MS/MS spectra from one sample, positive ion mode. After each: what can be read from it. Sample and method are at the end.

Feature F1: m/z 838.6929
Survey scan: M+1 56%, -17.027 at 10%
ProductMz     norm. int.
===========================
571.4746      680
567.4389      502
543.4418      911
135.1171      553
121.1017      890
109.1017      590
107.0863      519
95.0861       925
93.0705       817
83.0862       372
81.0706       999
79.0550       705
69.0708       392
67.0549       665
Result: triacylglycerol; TG 50:7; C53H88O6; [M+NH4]+. RT = 13.1 min.
Peak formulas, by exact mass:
571.4746 C37H63O4+
543.4418 C35H59O4+
135.1171 C10H15+
121.1017 C9H13+
109.1017 C8H13+
107.0863 C8H11+
95.0861 C7H11+
93.0705 C7H9+
83.0862 C6H11+
81.0706 C6H9+
79.0550 C6H7+
69.0708 C5H9+
67.0549 C5H7+

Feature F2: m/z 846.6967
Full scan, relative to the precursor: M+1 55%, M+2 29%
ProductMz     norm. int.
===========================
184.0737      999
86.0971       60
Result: C48H97NO8P+; most likely C48H96NO8P as [M+H]+. No structure assigned. RT = 13.1 min.
Peak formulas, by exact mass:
184.0737 C5H15NO4P+
86.0971 C5H12N+

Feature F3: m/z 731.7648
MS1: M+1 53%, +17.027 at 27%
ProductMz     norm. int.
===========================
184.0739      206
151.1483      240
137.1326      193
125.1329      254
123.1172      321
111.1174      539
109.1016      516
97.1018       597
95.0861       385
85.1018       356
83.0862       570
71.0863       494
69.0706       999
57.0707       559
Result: Best formula C50H98O2 as [M+H]+; not identified further. RT = 13.1 min.
Peak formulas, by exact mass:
151.1483 C11H19+
137.1326 C10H17+
125.1329 C9H17+
123.1172 C9H15+
111.1174 C8H15+
109.1016 C8H13+
97.1018 C7H13+
95.0861 C7H11+
85.1018 C6H13+
83.0862 C6H11+
71.0863 C5H11+
69.0706 C5H9+
57.0707 C4H9+

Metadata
Organism: Danio rerio
Acquired on: Thermo Q Exactive HF-X Orbitrap
Method: reversed phase C18, positive/negative switching, lipidomics
Time: 4 weeks
Material: muscle
Genotype: tango2 mutant
This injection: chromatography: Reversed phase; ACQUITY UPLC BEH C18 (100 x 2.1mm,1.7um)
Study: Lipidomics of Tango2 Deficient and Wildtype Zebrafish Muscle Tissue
